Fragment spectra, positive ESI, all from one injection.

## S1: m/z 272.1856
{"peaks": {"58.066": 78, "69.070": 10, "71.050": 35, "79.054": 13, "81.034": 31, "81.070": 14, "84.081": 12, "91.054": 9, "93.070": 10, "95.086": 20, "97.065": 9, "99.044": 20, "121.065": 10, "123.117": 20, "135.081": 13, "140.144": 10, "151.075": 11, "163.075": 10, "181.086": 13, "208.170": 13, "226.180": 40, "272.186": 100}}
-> C14H26NO4+; most likely C14H25NO4 as [M+H]+. No structure assigned. Confidence 0.90. Retention time: 1.8 min.
Structure candidates for C14H25NO4 [M+H]+, most likely first: 0.16 CC1(C)CC(OC(=O)CCCC(=O)O)CC(C)(C)N1 | 0.05 2-(2,2,6,6-tetramethylpiperidin-4-yl)pentanedioic acid, CC1(C)CC(C(CCC(=O)O)C(=O)O)CC(C)(C)N1 | 0.79 not listed
Annotated peaks: 58.066 C3H8N+ | 69.070 C5H9+ | 71.050 C4H7O+ | 79.054 C6H7+ | 81.034 C5H5O+ | 81.070 C6H9+ | 84.081 C5H10N+ | 91.054 C7H7+ | 93.070 C7H9+ | 95.086 C7H11+ | 97.065 C6H9O+ | 99.044 C5H7O2+ | 121.065 C8H9O+ | 123.117 C9H15+ | 135.081 C9H11O+ | 140.144 C9H18N+ | 208.170 C13H22NO+ (loss of CH2O2 + H2O) | 226.180 C13H24NO2+ (loss of CH2O2) | 272.186 precursor

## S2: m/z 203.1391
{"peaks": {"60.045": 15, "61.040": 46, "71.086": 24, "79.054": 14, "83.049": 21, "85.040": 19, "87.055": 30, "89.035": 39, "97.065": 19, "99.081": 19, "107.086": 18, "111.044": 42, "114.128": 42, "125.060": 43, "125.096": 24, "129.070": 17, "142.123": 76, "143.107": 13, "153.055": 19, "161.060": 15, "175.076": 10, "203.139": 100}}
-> Ion formula C9H19N2O3+; adduct and structure open. Confidence 1.00. Retention time: 1.8 min.
Annotated peaks: 60.045 C2H6NO+ | 71.086 C5H11+ | 79.054 C6H7+ | 83.049 C5H7O+ | 85.040 C3H5N2O+ | 87.055 C3H7N2O+ | 89.035 C2H5N2O2+ | 97.065 C6H9O+ | 99.081 C6H11O+ | 107.086 C8H11+ (loss of CH8N2O3) | 111.044 C6H7O2+ (loss of C3H12N2O) | 114.128 C7H16N+ (loss of C2H3NO3) | 125.060 C7H9O2+ (loss of C2H10N2O) | 125.096 C8H13O+ (loss of CH6N2O2) | 142.123 C8H16NO+ (loss of CH3NO2) | 143.107 C8H15O2+ (loss of CH4N2O) | 203.139 precursor

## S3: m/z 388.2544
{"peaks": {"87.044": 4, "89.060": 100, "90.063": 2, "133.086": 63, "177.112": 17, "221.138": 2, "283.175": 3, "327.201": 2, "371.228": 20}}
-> Octaethylene glycol, OCCOCCOCCOCCOCCOCCOCCOCCO; C16H34O9, [M+NH4]+. No standard was run. Confidence 0.91. Retention time: 1.8 min.
Structure candidates for C16H34O9 [M+NH4]+, most likely first: 0.91 Octaethylene glycol, OCCOCCOCCOCCOCCOCCOCCOCCO | 0.09 not listed
Annotated peaks: 89.060 C4H9O2+ (*CCOCCO) | 133.086 C6H13O3+ (*CCOCCOCCO) | 177.112 C8H17O4+ (*CCOCCOCCOCCO) | 371.228 C16H35O9+ (loss of NH3)

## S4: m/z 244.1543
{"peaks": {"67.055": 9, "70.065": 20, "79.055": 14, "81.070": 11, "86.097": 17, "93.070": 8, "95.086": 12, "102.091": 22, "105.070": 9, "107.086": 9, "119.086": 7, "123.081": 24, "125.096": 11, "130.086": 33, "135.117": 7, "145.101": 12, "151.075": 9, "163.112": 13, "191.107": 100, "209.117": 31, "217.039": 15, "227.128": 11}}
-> Ion formula C12H22NO4+; adduct and structure open. Confidence 1.00. Retention time: 1.8 min.
Annotated peaks: 67.055 C5H7+ | 79.055 C6H7+ | 81.070 C6H9+ | 93.070 C7H9+ | 95.086 C7H11+ | 105.070 C8H9+ | 107.086 C8H11+ | 119.086 C9H11+ | 123.081 C8H11O+ | 125.096 C8H13O+ | 135.117 C10H15+ | 145.101 C11H13+ (loss of CH9NO4) | 151.075 C9H11O2+ (loss of C3H11NO2) | 163.112 C11H15O+ (loss of CH7NO3) | 191.107 C12H15O2+ (loss of 2 H2O + NH3) | 209.117 C12H17O3+ (loss of H2O + NH3) | 227.128 C12H19O4+ (loss of NH3)

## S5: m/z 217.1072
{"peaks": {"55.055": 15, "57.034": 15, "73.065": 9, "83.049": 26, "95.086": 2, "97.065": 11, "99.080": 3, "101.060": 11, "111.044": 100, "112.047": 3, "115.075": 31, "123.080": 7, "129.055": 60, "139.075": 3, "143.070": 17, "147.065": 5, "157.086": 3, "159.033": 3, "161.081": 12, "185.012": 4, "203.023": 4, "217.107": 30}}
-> Ion formula C10H17O5+; adduct and structure open. Confidence 0.94. Retention time: 1.8 min.
Annotated peaks: 55.055 C4H7+ | 57.034 C3H5O+ | 73.065 C4H9O+ | 83.049 C5H7O+ | 97.065 C6H9O+ | 101.060 C5H9O2+ | 111.044 C6H7O2+ | 115.075 C6H11O2+ | 123.080 C8H11O+ (loss of C2H6O4) | 129.055 C6H9O3+ (loss of C4H8O2) | 143.070 C7H11O3+ (loss of C3H6O2) | 147.065 C6H11O4+ (loss of C4H6O) | 161.081 C7H13O4+ (loss of C3H4O) | 217.107 precursor

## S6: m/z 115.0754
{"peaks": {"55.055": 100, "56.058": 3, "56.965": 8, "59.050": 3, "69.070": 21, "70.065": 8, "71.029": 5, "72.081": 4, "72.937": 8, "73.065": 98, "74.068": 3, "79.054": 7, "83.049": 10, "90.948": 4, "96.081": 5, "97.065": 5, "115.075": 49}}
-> Ion formula C6H11O2+; adduct and structure open. Confidence 1.00. Co-elutes with S5, which gives this ion as a fragment: possibly formed in the source. Retention time: 1.8 min.
Annotated peaks: 55.055 C4H7+ (loss of C2H4O2) | 69.070 C5H9+ (loss of CH2O2) | 73.065 C4H9O+ (loss of C2H2O) | 79.054 C6H7+ (loss of 2 H2O) | 83.049 C5H7O+ (loss of CH4O) | 97.065 C6H9O+ (loss of H2O) | 115.075 precursor

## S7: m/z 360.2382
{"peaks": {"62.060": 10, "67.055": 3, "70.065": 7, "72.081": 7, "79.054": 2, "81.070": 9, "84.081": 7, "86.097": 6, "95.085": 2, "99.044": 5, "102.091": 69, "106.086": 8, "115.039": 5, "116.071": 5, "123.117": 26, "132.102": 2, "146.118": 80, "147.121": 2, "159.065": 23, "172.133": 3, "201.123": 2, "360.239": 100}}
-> C18H34NO6+; most likely C18H33NO6 as [M+H]+. No structure assigned. Confidence 0.97. Retention time: 1.8 min.
Structure candidates for C18H33NO6 [M+H]+, most likely first: 0.04 COC(=O)CCC(=O)OC1CC(C)(C)N(OCC(C)(C)O)C(C)(C)C1 | 0.03 CC(C)(O)CON1C(C)(C)CC(OC(=O)CCCC(=O)O)CC1(C)C | 0.03 CC1(C)CC(O)CC(C)(C)N1CCOCCOC(=O)CCCC(=O)O (in silico) | 0.90 not listed
Annotated peaks: 62.060 C2H8NO+ | 70.065 C4H8N+ | 72.081 C4H10N+ | 81.070 C6H9+ | 84.081 C5H10N+ | 86.097 C5H12N+ | 99.044 C5H7O2+ | 102.091 C5H12NO+ | 106.086 C4H12NO2+ | 115.039 C5H7O3+ | 116.071 C5H10NO2+ | 123.117 C9H15+ | 146.118 C7H16NO2+ | 159.065 C7H11O4+ | 172.133 C9H18NO2+ | 360.239 precursor

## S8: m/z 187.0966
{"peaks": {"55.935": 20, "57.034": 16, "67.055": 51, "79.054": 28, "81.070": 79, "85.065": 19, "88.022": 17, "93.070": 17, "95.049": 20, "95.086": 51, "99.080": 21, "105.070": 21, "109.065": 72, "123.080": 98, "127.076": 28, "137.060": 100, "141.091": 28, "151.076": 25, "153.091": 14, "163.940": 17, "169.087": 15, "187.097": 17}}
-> Ion formula C9H15O4+; adduct and structure open. Confidence 1.00. Retention time: 1.9 min.
Annotated peaks: 57.034 C3H5O+ | 67.055 C5H7+ | 79.054 C6H7+ | 81.070 C6H9+ | 85.065 C5H9O+ | 93.070 C7H9+ (loss of C2H6O4) | 95.049 C6H7O+ (loss of C3H8O3) | 95.086 C7H11+ (loss of C2H4O4) | 99.080 C6H11O+ (loss of C3H4O3) | 105.070 C8H9+ (loss of CH6O4) | 109.065 C7H9O+ (loss of C2H6O3) | 123.080 C8H11O+ (loss of CH2O2 + H2O) | 127.076 C7H11O2+ (loss of C2H4O2) | 137.060 C8H9O2+ (loss of CH6O2) | 141.091 C8H13O2+ (loss of CH2O2) | 151.076 C9H11O2+ (loss of 2 H2O) | 169.087 C9H13O3+ (loss of H2O) | 187.097 precursor

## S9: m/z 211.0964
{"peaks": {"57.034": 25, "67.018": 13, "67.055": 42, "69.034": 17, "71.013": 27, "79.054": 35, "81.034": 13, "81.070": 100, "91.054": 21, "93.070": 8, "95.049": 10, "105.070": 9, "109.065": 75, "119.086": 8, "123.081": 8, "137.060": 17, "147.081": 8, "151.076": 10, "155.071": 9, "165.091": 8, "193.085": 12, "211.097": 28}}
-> Ion formula C11H15O4+; adduct and structure open. Confidence 1.00. Retention time: 1.9 min.
Annotated peaks: 57.034 C3H5O+ | 67.018 C4H3O+ | 67.055 C5H7+ | 69.034 C4H5O+ | 71.013 C3H3O2+ | 79.054 C6H7+ | 81.034 C5H5O+ | 81.070 C6H9+ | 91.054 C7H7+ | 93.070 C7H9+ | 95.049 C6H7O+ | 105.070 C8H9+ | 109.065 C7H9O+ | 119.086 C9H11+ (loss of C2H4O4) | 123.081 C8H11O+ (loss of C3H4O3) | 137.060 C8H9O2+ (loss of C3H6O2) | 147.081 C10H11O+ (loss of CH2O2 + H2O) | 151.076 C9H11O2+ (loss of C2H4O2) | 155.071 C8H11O3+ (loss of C3H4O) | 165.091 C10H13O2+ (loss of CH2O2) | 193.085 C11H13O3+ (loss of H2O) | 211.097 precursor

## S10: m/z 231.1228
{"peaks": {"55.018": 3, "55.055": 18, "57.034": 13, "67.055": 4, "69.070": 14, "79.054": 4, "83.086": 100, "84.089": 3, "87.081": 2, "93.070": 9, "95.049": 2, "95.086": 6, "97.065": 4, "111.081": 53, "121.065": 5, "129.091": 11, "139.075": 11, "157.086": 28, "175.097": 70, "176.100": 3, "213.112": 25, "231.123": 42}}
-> Ion formula C11H19O5+; adduct and structure open. Confidence 0.99. Retention time: 1.9 min.
Structure candidates for C11H18O5 [M+H]+, most likely first: 0.24 8-(oxiran-2-ylmethoxy)-8-oxooctanoic acid, O=C(O)CCCCCCC(=O)OCC1CO1 | 0.03 O=C1CCCCCCC(=O)OC(CO)CO1 (in silico) | 0.73 not listed
Annotated peaks: 55.055 C4H7+ | 57.034 C3H5O+ | 67.055 C5H7+ | 69.070 C5H9+ | 83.086 C6H11+ | 93.070 C7H9+ | 95.086 C7H11+ | 97.065 C6H9O+ | 111.081 C7H11O+ | 121.065 C8H9O+ | 129.091 C7H13O2+ | 139.075 C8H11O2+ (loss of C3H8O3) | 157.086 C8H13O3+ (loss of C3H6O2) | 175.097 C8H15O4+ (loss of C3H4O) | 213.112 C11H17O4+ (loss of H2O) | 231.123 precursor

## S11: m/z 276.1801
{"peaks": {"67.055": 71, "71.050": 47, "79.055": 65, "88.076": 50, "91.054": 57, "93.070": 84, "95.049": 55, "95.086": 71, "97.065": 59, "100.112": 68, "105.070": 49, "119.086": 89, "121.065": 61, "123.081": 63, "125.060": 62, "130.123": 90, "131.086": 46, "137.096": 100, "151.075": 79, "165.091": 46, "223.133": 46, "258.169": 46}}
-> Best ion formula, uncertain: C13H26NO5+. Confidence 0.61. Retention time: 1.9 min.
Annotated peaks: 67.055 C5H7+ | 71.050 C4H7O+ | 79.055 C6H7+ | 88.076 C4H10NO+ | 91.054 C7H7+ | 93.070 C7H9+ | 95.049 C6H7O+ | 95.086 C7H11+ | 97.065 C6H9O+ | 100.112 C6H14N+ | 105.070 C8H9+ | 119.086 C9H11+ | 121.065 C8H9O+ | 123.081 C8H11O+ | 125.060 C7H9O2+ | 130.123 C7H16NO+ | 131.086 C10H11+ | 137.096 C9H13O+ | 151.075 C9H11O2+ | 165.091 C10H13O2+ | 223.133 C13H19O3+ (loss of 2 H2O + NH3) | 258.169 C13H24NO4+ (loss of H2O)

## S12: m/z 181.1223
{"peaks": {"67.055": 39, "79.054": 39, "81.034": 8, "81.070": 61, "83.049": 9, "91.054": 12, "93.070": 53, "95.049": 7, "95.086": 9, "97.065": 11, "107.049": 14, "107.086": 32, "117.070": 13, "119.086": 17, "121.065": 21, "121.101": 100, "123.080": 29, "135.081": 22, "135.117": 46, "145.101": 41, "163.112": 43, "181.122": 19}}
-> Ion formula C11H17O2+; adduct and structure open. Confidence 1.00. Retention time: 1.9 min.
Annotated peaks: 67.055 C5H7+ | 79.054 C6H7+ | 81.034 C5H5O+ | 81.070 C6H9+ | 83.049 C5H7O+ (loss of C6H10O) | 91.054 C7H7+ (loss of C4H10O2) | 93.070 C7H9+ (loss of C4H8O2) | 95.049 C6H7O+ (loss of C5H10O) | 95.086 C7H11+ (loss of C4H6O2) | 97.065 C6H9O+ (loss of C5H8O) | 107.049 C7H7O+ (loss of C4H10O) | 107.086 C8H11+ (loss of C3H6O2) | 117.070 C9H9+ (loss of C2H8O2) | 119.086 C9H11+ (loss of C2H6O2) | 121.065 C8H9O+ (loss of C3H8O) | 121.101 C9H13+ (loss of C2H4O2) | 123.080 C8H11O+ (loss of C3H6O) | 135.081 C9H11O+ (loss of C2H6O) | 135.117 C10H15+ (loss of CH2O2) | 145.101 C11H13+ (loss of 2 H2O) | 163.112 C11H15O+ (loss of H2O) | 181.122 precursor

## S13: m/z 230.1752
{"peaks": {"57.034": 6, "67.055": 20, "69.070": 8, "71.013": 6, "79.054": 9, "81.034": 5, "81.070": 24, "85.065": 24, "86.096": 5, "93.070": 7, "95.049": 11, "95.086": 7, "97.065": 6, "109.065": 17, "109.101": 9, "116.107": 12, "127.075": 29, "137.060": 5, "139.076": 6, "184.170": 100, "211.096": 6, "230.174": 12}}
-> C12H24NO3+; most likely C12H23NO3 as [M+H]+. No structure assigned. Confidence 0.92. Retention time: 1.9 min.
Annotated peaks: 57.034 C3H5O+ | 67.055 C5H7+ | 69.070 C5H9+ | 71.013 C3H3O2+ | 79.054 C6H7+ | 81.034 C5H5O+ | 81.070 C6H9+ | 85.065 C5H9O+ | 86.096 C5H12N+ | 93.070 C7H9+ | 95.049 C6H7O+ | 95.086 C7H11+ | 97.065 C6H9O+ | 109.065 C7H9O+ | 109.101 C8H13+ | 116.107 C6H14NO+ | 127.075 C7H11O2+ | 184.170 C11H22NO+ (loss of CH2O2) | 230.174 precursor

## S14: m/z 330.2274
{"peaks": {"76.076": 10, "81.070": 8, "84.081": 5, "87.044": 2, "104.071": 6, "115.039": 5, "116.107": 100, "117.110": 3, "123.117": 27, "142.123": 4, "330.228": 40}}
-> C17H32NO5+; most likely C17H31NO5 as [M+H]+. No structure assigned. Class: Fatty Acyls. Confidence 0.97. Retention time: 1.9 min.
Structure candidates for C17H31NO5 [M+H]+, most likely first: 0.09 COCCN1C(C)(C)CC(OC(=O)CCCC(=O)O)CC1(C)C (in silico) | 0.06 COCCN1C(C)(C)CC(OC(=O)CCC(=O)OC)CC1(C)C (in silico) | 0.85 not listed
Annotated peaks: 76.076 C3H10NO+ | 81.070 C6H9+ | 84.081 C5H10N+ | 104.071 C4H10NO2+ | 115.039 C5H7O3+ | 116.107 C6H14NO+ | 123.117 C9H15+ | 330.228 precursor

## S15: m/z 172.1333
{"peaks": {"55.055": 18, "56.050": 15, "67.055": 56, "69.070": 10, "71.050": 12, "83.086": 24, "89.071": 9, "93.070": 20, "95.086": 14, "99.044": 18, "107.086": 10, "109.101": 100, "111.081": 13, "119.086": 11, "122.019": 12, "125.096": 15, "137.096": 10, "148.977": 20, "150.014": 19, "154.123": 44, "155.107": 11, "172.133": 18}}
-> Ion formula C9H18NO2+; adduct and structure open. Confidence 1.00. Retention time: 1.9 min.
Annotated peaks: 55.055 C4H7+ | 67.055 C5H7+ | 69.070 C5H9+ | 71.050 C4H7O+ | 83.086 C6H11+ (loss of C3H7NO2) | 93.070 C7H9+ (loss of C2H9NO2) | 95.086 C7H11+ (loss of C2H7NO2) | 99.044 C5H7O2+ (loss of C4H11N) | 107.086 C8H11+ (loss of CH7NO2) | 109.101 C8H13+ (loss of CH5NO2) | 111.081 C7H11O+ (loss of C2H7NO) | 119.086 C9H11+ (loss of 2 H2O + NH3) | 125.096 C8H13O+ (loss of CH5NO) | 137.096 C9H13O+ (loss of H2O + NH3) | 154.123 C9H16NO+ (loss of H2O) | 155.107 C9H15O2+ (loss of NH3) | 172.133 precursor

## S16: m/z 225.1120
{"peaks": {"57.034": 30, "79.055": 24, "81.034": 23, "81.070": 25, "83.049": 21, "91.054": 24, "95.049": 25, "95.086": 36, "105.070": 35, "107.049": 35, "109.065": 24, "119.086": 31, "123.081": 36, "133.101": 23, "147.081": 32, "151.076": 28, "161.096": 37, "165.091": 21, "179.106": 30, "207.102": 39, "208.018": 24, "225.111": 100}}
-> Ion formula C12H17O4+; adduct and structure open. Confidence 0.99. Retention time: 1.9 min.
Annotated peaks: 57.034 C3H5O+ | 79.055 C6H7+ | 81.034 C5H5O+ | 81.070 C6H9+ | 83.049 C5H7O+ | 91.054 C7H7+ | 95.049 C6H7O+ | 95.086 C7H11+ | 105.070 C8H9+ | 107.049 C7H7O+ | 109.065 C7H9O+ | 119.086 C9H11+ | 123.081 C8H11O+ | 133.101 C10H13+ (loss of C2H4O4) | 147.081 C10H11O+ (loss of C2H6O3) | 151.076 C9H11O2+ (loss of C3H6O2) | 161.096 C11H13O+ (loss of CH2O2 + H2O) | 165.091 C10H13O2+ (loss of C2H4O2) | 179.106 C11H15O2+ (loss of CH2O2) | 207.102 C12H15O3+ (loss of H2O) | 225.111 precursor

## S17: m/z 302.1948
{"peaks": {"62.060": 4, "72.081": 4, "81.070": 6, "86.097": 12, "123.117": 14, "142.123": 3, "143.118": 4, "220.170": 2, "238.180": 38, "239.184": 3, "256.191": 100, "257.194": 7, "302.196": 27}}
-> C15H28NO5+; most likely C15H27NO5 as [M+H]+. No structure assigned. Confidence 0.93. Retention time: 2.0 min.
Annotated peaks: 72.081 C4H10N+ | 81.070 C6H9+ | 86.097 C5H12N+ | 123.117 C9H15+ | 238.180 C14H24NO2+ (loss of CH2O2 + H2O) | 256.191 C14H26NO3+ (loss of CH2O2) | 302.196 precursor

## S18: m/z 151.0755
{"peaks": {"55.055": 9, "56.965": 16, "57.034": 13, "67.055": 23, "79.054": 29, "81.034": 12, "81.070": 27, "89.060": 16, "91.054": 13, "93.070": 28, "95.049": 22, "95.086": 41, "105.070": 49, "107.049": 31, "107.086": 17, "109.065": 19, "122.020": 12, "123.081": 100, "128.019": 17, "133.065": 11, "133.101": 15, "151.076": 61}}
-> Ion formula C9H11O2+; adduct and structure open. Confidence 1.00. May be an in-source fragment of S16. Retention time: 2.0 min.
Annotated peaks: 55.055 C4H7+ (loss of C5H4O2) | 57.034 C3H5O+ (loss of C6H6O) | 67.055 C5H7+ (loss of C4H4O2) | 79.054 C6H7+ (loss of C3H4O2) | 81.034 C5H5O+ (loss of C4H6O) | 81.070 C6H9+ (loss of C3H2O2) | 91.054 C7H7+ (loss of C2H4O2) | 93.070 C7H9+ (loss of C2H2O2) | 95.049 C6H7O+ (loss of C3H4O) | 95.086 C7H11+ (loss of C2O2) | 105.070 C8H9+ (loss of CH2O2) | 107.049 C7H7O+ (loss of C2H4O) | 107.086 C8H11+ (loss of CO2) | 109.065 C7H9O+ (loss of C2H2O) | 123.081 C8H11O+ (loss of CO) | 133.065 C9H9O+ (loss of H2O) | 151.076 precursor

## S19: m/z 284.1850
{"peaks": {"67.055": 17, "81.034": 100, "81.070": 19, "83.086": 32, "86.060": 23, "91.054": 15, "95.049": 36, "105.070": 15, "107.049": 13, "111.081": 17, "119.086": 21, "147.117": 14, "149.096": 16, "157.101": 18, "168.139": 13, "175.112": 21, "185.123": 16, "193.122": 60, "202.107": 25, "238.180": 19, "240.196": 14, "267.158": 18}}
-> Ion formula C15H26NO4+; adduct and structure open. Confidence 0.97. Retention time: 2.0 min.
Annotated peaks: 67.055 C5H7+ | 81.034 C5H5O+ | 81.070 C6H9+ | 83.086 C6H11+ | 86.060 C4H8NO+ | 91.054 C7H7+ | 95.049 C6H7O+ | 105.070 C8H9+ | 107.049 C7H7O+ | 111.081 C7H11O+ | 119.086 C9H11+ | 147.117 C11H15+ | 149.096 C10H13O+ | 157.101 C12H13+ | 168.139 C10H18NO+ | 175.112 C12H15O+ | 193.122 C12H17O2+ (loss of C3H9NO2) | 202.107 C9H16NO4+ (loss of C6H10) | 238.180 C14H24NO2+ (loss of CH2O2) | 240.196 C14H26NO2+ (loss of CO2) | 267.158 C15H23O4+ (loss of NH3)

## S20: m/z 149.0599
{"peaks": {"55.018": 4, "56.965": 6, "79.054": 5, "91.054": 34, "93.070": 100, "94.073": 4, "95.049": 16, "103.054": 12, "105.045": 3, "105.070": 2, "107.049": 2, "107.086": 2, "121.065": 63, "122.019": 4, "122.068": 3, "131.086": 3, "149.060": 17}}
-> Ion formula C9H9O2+; adduct and structure open. Confidence 1.00. Retention time: 2.0 min.
Annotated peaks: 55.018 C3H3O+ (loss of C6H6O) | 79.054 C6H7+ (loss of C3H2O2) | 91.054 C7H7+ (loss of C2H2O2) | 93.070 C7H9+ (loss of C2O2) | 95.049 C6H7O+ (loss of C3H2O) | 103.054 C8H7+ (loss of CH2O2) | 121.065 C8H9O+ (loss of CO) | 149.060 precursor

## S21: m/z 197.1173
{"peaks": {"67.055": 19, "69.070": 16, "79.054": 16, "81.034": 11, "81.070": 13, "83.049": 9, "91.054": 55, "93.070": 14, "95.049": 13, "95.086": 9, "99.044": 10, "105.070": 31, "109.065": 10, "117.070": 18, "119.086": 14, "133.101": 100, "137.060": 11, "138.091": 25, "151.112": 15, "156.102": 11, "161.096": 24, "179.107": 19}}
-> Ion formula C11H17O3+; adduct and structure open. Confidence 1.00. Retention time: 2.0 min.
Annotated peaks: 67.055 C5H7+ | 69.070 C5H9+ | 79.054 C6H7+ | 81.034 C5H5O+ | 81.070 C6H9+ | 83.049 C5H7O+ | 91.054 C7H7+ | 93.070 C7H9+ | 95.049 C6H7O+ | 95.086 C7H11+ | 99.044 C5H7O2+ (loss of C6H10O) | 105.070 C8H9+ (loss of C3H8O3) | 109.065 C7H9O+ (loss of C4H8O2) | 117.070 C9H9+ (loss of C2H8O3) | 119.086 C9H11+ (loss of C2H6O3) | 133.101 C10H13+ (loss of CH2O2 + H2O) | 137.060 C8H9O2+ (loss of C3H8O) | 151.112 C10H15O+ (loss of CH2O2) | 161.096 C11H13O+ (loss of 2 H2O) | 179.107 C11H15O2+ (loss of H2O)

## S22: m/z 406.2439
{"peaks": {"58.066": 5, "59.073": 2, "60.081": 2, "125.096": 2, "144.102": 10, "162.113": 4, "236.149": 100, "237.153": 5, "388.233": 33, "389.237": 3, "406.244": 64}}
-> C19H36NO8+; most likely C19H35NO8 as [M+H]+. No structure assigned. Class: Fatty Acyls. Confidence 0.97. Retention time: 2.0 min.
Annotated peaks: 58.066 C3H8N+ | 144.102 C7H14NO2+ | 162.113 C7H16NO3+ | 236.149 C10H22NO5+ | 388.233 C19H34NO7+ (loss of H2O) | 406.244 precursor

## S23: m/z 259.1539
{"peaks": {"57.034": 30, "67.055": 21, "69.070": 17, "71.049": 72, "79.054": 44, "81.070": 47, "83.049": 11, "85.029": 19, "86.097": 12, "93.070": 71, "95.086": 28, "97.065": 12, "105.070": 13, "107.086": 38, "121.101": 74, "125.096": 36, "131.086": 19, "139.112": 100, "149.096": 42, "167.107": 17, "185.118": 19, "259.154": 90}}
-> Formula only (level 4): C13H22O5, [M+H]+. Retention time: 2.0 min.
Annotated peaks: 57.034 C3H5O+ | 67.055 C5H7+ | 69.070 C5H9+ | 71.049 C4H7O+ | 79.054 C6H7+ | 81.070 C6H9+ | 83.049 C5H7O+ | 85.029 C4H5O2+ | 93.070 C7H9+ | 95.086 C7H11+ | 97.065 C6H9O+ | 105.070 C8H9+ | 107.086 C8H11+ | 121.101 C9H13+ | 125.096 C8H13O+ | 131.086 C10H11+ | 139.112 C9H15O+ | 149.096 C10H13O+ | 167.107 C10H15O2+ (loss of C3H8O3) | 185.118 C10H17O3+ (loss of C3H6O2) | 259.154 precursor

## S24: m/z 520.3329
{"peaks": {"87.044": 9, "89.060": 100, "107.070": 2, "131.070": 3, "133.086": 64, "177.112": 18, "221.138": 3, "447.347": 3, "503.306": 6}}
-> Neutral formula C22H46O12 ([M+NH4]+); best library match undecaethylene glycol, SMILES OCCOCCOCCOCCOCCOCCOCCOCCOCCOCCOCCO. Retention time: 2.0 min.
Annotated peaks: 87.044 C4H7O2+ | 89.060 C4H9O2+ (*CCOCCO) | 131.070 C6H11O3+ | 133.086 C6H13O3+ (*CCOCCOCCO) | 177.112 C8H17O4+ (*CCOCCOCCOCCO) | 221.138 C10H21O5+ (*CCOCCOCCOCCOCCO) | 503.306 C22H47O12+ (loss of NH3)

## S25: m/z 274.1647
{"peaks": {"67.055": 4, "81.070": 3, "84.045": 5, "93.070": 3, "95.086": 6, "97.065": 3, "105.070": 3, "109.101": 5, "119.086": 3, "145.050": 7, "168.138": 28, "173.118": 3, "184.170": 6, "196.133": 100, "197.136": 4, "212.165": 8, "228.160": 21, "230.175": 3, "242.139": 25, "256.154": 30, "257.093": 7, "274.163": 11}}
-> C13H24NO5+; most likely C13H23NO5 as [M+H]+. No structure assigned. Confidence 0.96. Retention time: 2.1 min.
Annotated peaks: 67.055 C5H7+ | 84.045 C4H6NO+ | 95.086 C7H11+ | 109.101 C8H13+ | 145.050 C6H9O4+ | 168.138 C10H18NO+ | 184.170 C11H22NO+ (loss of C2H2O4) | 196.133 C11H18NO2+ (loss of C2H6O3) | 212.165 C12H22NO2+ (loss of CH2O3) | 228.160 C12H22NO3+ (loss of CH2O2) | 242.139 C12H20NO4+ (loss of CH4O) | 256.154 C13H22NO4+ (loss of H2O) | 274.163 precursor

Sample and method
Source given for the study: environmental samples
MS platform: Q Exactive
Preparation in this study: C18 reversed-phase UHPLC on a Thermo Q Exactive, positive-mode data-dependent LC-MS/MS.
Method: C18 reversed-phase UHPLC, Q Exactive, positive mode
Project: EMP 500 Metabolomics
Accession: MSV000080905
